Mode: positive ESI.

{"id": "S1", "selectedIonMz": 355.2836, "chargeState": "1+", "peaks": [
  {"m_z": 263.2363, "int": 100, "label": "C18H31O+ (loss of C3H8O3)"},
  {"m_z": 245.2259, "int": 58, "label": "C18H29+"},
  {"m_z": 337.2728, "int": 41, "label": "C21H37O3+ (loss of H2O)"},
  {"m_z": 109.1008, "int": 24, "label": "C8H13+"},
  {"m_z": 95.0849, "int": 23, "label": "C7H11+"},
  {"m_z": 81.0696, "int": 23, "label": "C6H9+"},
  {"m_z": 355.2813, "int": 20, "label": "C21H39O4+ precursor"},
  {"m_z": 264.2385, "int": 20},
  {"m_z": 161.1335, "int": 18},
  {"m_z": 121.0999, "int": 17, "label": "C9H13+"},
  {"m_z": 165.1631, "int": 15, "label": "C12H21+"},
  {"m_z": 151.1487, "int": 15},
  {"m_z": 163.1488, "int": 13},
  {"m_z": 123.1153, "int": 12, "label": "C9H15+"}
]}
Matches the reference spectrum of MG 18:2: C21H38O4, ion [M+H]+. Double-bond position and branching are not determined. RT 6.9 min.

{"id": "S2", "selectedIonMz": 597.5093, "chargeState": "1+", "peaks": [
  {"m_z": 299.2575, "int": 100, "label": "C18H35O3+"},
  {"m_z": 300.2616, "int": 18},
  {"m_z": 281.2466, "int": 12, "label": "C18H33O2+"},
  {"m_z": 141.1265, "int": 8, "label": "C9H17O+"},
  {"m_z": 253.2527, "int": 6},
  {"m_z": 263.2366, "int": 6, "label": "C18H31O+"},
  {"m_z": 227.1990, "int": 3},
  {"m_z": 97.1009, "int": 3},
  {"m_z": 245.2257, "int": 2}
]}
Ion formula C36H69O6+; adduct and structure open. RT 6.7 min.

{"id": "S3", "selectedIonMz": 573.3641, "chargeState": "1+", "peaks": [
  {"m_z": 269.1739, "int": 100, "label": "C15H25O4+"},
  {"m_z": 251.1637, "int": 13, "label": "C15H23O3+"},
  {"m_z": 270.1766, "int": 13},
  {"m_z": 193.1235, "int": 6},
  {"m_z": 233.1530, "int": 5, "label": "C15H21O2+"},
  {"m_z": 179.1067, "int": 5},
  {"m_z": 215.1418, "int": 4, "label": "C15H19O+"},
  {"m_z": 191.1421, "int": 3},
  {"m_z": 175.1113, "int": 3},
  {"m_z": 285.1248, "int": 3},
  {"m_z": 205.1583, "int": 2},
  {"m_z": 187.1484, "int": 2},
  {"m_z": 269.1259, "int": 2}
]}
Ion formula C30H53O10+; adduct and structure open. RT 2.6 min.

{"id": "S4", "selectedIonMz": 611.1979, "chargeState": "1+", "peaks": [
  {"m_z": 303.0854, "int": 100, "label": "C16H15O6+"},
  {"m_z": 177.0544, "int": 17, "label": "C10H9O3+"},
  {"m_z": 129.0513, "int": 13},
  {"m_z": 304.0872, "int": 12},
  {"m_z": 465.1421, "int": 12},
  {"m_z": 147.0664, "int": 11},
  {"m_z": 153.0170, "int": 11, "label": "C7H5O4+"},
  {"m_z": 85.0275, "int": 11, "label": "C4H5O2+"},
  {"m_z": 449.1407, "int": 8},
  {"m_z": 195.0276, "int": 7, "label": "C9H7O5+"},
  {"m_z": 345.0944, "int": 5, "label": "C18H17O7+"},
  {"m_z": 466.1424, "int": 5},
  {"m_z": 608.3872, "int": 4},
  {"m_z": 263.0512, "int": 4}
]}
C28H34O15, [M+H]+: Neohesperidin or an isomer (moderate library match). COc1ccc(C2CC(=O)c3c(O)cc(OC4OC(CO)C(O)C(O)C4OC4OC(C)C(O)C(O)C4O)cc3O2)cc1O The spectrum does not separate it from 7-[(2-O-alpha-L-Rhamnopyranosyl-beta-D-glucopyranosyl)oxy]-4',5-dihydroxy-3'-methoxyflavanone (COc1cc(C2CC(=O)c3c(O)cc(OC4OC(CO)C(O)C(O)C4OC4OC(C)C(O)C(O)C4O)cc3O2)ccc1O). RT 3.2 min.

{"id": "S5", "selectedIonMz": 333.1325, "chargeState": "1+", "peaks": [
  {"m_z": 297.1101, "int": 100, "label": "C18H17O4+ (loss of 2 H2O)"},
  {"m_z": 123.0441, "int": 80, "label": "C7H7O2+"},
  {"m_z": 149.0584, "int": 70, "label": "C9H9O2+"},
  {"m_z": 298.1166, "int": 36, "label": "C18H18O4+•"},
  {"m_z": 255.0975, "int": 28},
  {"m_z": 187.0743, "int": 28, "label": "C12H11O2+"},
  {"m_z": 237.0948, "int": 17},
  {"m_z": 145.0633, "int": 16, "label": "C10H9O+"},
  {"m_z": 251.1078, "int": 14},
  {"m_z": 159.0765, "int": 12},
  {"m_z": 179.0699, "int": 11, "label": "C10H11O3+"},
  {"m_z": 132.0973, "int": 11},
  {"m_z": 280.0967, "int": 11},
  {"m_z": 133.0651, "int": 9}
]}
Ion formula C18H21O6+; adduct and structure open. RT 2.8 min.

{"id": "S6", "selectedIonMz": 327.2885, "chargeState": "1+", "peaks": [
  {"m_z": 299.2569, "int": 100, "label": "C18H35O3+ (loss of C2H4)"},
  {"m_z": 141.1262, "int": 24, "label": "C9H17O+"},
  {"m_z": 281.2463, "int": 20, "label": "C18H33O2+ (loss of C2H6O)"},
  {"m_z": 300.2604, "int": 20},
  {"m_z": 263.2348, "int": 14, "label": "C18H31O+ (loss of C2H8O2)"},
  {"m_z": 253.2522, "int": 14, "label": "C17H33O+ (loss of C3H6O2)"},
  {"m_z": 327.2874, "int": 11, "label": "C20H39O3+ precursor"},
  {"m_z": 245.2260, "int": 11, "label": "C18H29+ (loss of C2H10O3)"},
  {"m_z": 97.1002, "int": 10, "label": "C7H13+"},
  {"m_z": 123.1157, "int": 9, "label": "C9H15+"},
  {"m_z": 81.0696, "int": 8, "label": "C6H9+"},
  {"m_z": 83.0847, "int": 6, "label": "C6H11+"},
  {"m_z": 95.0841, "int": 6, "label": "C7H11+"},
  {"m_z": 109.1001, "int": 5, "label": "C8H13+"}
]}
Likely formula C20H38O3 ([M+H]+, ion C20H39O3+). Likely class: Fatty Acyls. RT 7.8 min.
Ranked candidates for C20H38O3 [M+H]+: ethyl 10-oxooctadecanoate, CCCCCCCCC(=O)CCCCCCCCC(=O)OCC, p=25% | none of these, p=75%

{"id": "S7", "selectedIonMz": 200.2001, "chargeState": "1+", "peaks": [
  {"m_z": 200.2001, "int": 100, "label": "C12H26NO+ precursor"},
  {"m_z": 102.0906, "int": 10, "label": "C5H12NO+ (loss of C7H14)"},
  {"m_z": 88.0747, "int": 8, "label": "C4H10NO+"},
  {"m_z": 86.0594, "int": 6, "label": "C4H8NO+"},
  {"m_z": 129.0944, "int": 4},
  {"m_z": 116.1082, "int": 4},
  {"m_z": 95.0816, "int": 4},
  {"m_z": 85.1008, "int": 4, "label": "C6H13+"},
  {"m_z": 103.0929, "int": 4},
  {"m_z": 81.0698, "int": 3, "label": "C6H9+"},
  {"m_z": 114.9700, "int": 3},
  {"m_z": 165.0707, "int": 3},
  {"m_z": 184.1733, "int": 2},
  {"m_z": 123.1191, "int": 2}
]}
Likely formula C12H25NO ([M+H]+, ion C12H26NO+). RT 5.7 min.
Ranked candidates for C12H25NO [M+H]+: Dodecanamide, CCCCCCCCCCCC(N)=O, p=30% | N-octylbutanamide, CCCCCCCCNC(=O)CCC, p=7% | N,N-Dimethyldecanamide, CCCCCCCCCC(=O)N(C)C, p=5% | none of these, p=58%

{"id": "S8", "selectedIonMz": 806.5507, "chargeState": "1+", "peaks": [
  {"m_z": 199.1681, "int": 100, "label": "C12H23O2+"},
  {"m_z": 806.5486, "int": 52, "label": "C42H81NO11P+ precursor"},
  {"m_z": 200.1719, "int": 14},
  {"m_z": 133.0847, "int": 7},
  {"m_z": 789.5191, "int": 6},
  {"m_z": 177.1122, "int": 4},
  {"m_z": 89.0586, "int": 4},
  {"m_z": 243.1944, "int": 3, "label": "C14H27O3+"},
  {"m_z": 90.0623, "int": 2}
]}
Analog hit: *OCC(COP(=O)(O)OCC(CO)O*)O* with * = 3 chains, 42:2 in total | [M+NH4]+ | delta -84.0939 | -C6H12. That gives C42H77O11P ([M+NH4]+). Treat the relationship as a lead only. RT 5.7 min.

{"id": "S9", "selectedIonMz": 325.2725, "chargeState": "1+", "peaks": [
  {"m_z": 279.2299, "int": 100, "label": "C18H31O2+ (loss of C2H6O)"},
  {"m_z": 81.0701, "int": 26, "label": "C6H9+"},
  {"m_z": 121.0992, "int": 22},
  {"m_z": 153.1285, "int": 21},
  {"m_z": 181.1605, "int": 17},
  {"m_z": 325.2696, "int": 16, "label": "C20H37O3+ precursor"},
  {"m_z": 251.2331, "int": 13},
  {"m_z": 163.1494, "int": 12},
  {"m_z": 103.0935, "int": 12},
  {"m_z": 147.1157, "int": 12, "label": "C11H15+"},
  {"m_z": 99.0810, "int": 11},
  {"m_z": 102.0909, "int": 10},
  {"m_z": 149.1311, "int": 10, "label": "C11H17+"},
  {"m_z": 183.1420, "int": 9}
]}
Ion formula C20H37O3+; adduct and structure open. RT 7.6 min.

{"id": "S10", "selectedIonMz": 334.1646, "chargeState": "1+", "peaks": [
  {"m_z": 281.1158, "int": 100, "label": "C18H17O3+ (loss of 2 H2O + NH3)"},
  {"m_z": 133.0631, "int": 37, "label": "C9H9O+"},
  {"m_z": 161.0590, "int": 23, "label": "C10H9O2+"},
  {"m_z": 205.0864, "int": 21, "label": "C15H11N+•"},
  {"m_z": 263.1071, "int": 17},
  {"m_z": 187.0746, "int": 13, "label": "C12H11O2+"},
  {"m_z": 299.1284, "int": 13},
  {"m_z": 239.1047, "int": 12, "label": "C16H15O2+ (loss of C2H9NO3)"},
  {"m_z": 282.1184, "int": 11},
  {"m_z": 107.0500, "int": 10},
  {"m_z": 145.0643, "int": 7, "label": "C10H9O+"},
  {"m_z": 189.0759, "int": 6},
  {"m_z": 279.1731, "int": 6},
  {"m_z": 186.9689, "int": 6}
]}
Ion formula C18H24NO5+; adduct and structure open. RT 3.2 min.

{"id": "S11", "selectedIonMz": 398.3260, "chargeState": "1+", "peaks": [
  {"m_z": 321.2782, "int": 100, "label": "C21H37O2+ (loss of C2H7NO2)"},
  {"m_z": 303.2675, "int": 79, "label": "C21H35O+ (loss of C2H9NO3)"},
  {"m_z": 304.2713, "int": 15},
  {"m_z": 81.0342, "int": 15},
  {"m_z": 95.0847, "int": 13, "label": "C7H11+"},
  {"m_z": 81.0697, "int": 13, "label": "C6H9+"},
  {"m_z": 322.2843, "int": 13},
  {"m_z": 285.2549, "int": 11, "label": "C21H33+"},
  {"m_z": 109.0994, "int": 11},
  {"m_z": 133.1045, "int": 10},
  {"m_z": 121.1010, "int": 8, "label": "C9H13+"},
  {"m_z": 149.1340, "int": 7},
  {"m_z": 145.1034, "int": 7},
  {"m_z": 173.1300, "int": 7}
]}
Likely formula C23H40O4 ([M+NH4]+, ion C23H44NO4+). RT 7.4 min.

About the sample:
Organism: Homo sapiens
Acquired on: maXis impact HD
Preparation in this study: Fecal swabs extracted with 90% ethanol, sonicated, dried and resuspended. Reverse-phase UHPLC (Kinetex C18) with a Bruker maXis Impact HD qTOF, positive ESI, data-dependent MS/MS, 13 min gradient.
Material: stool (fecal swab)
Method: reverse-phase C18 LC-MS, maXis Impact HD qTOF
Extract: 90% ethanol-water
Data set: American Gut Phase 1 - Metabolomics
Repository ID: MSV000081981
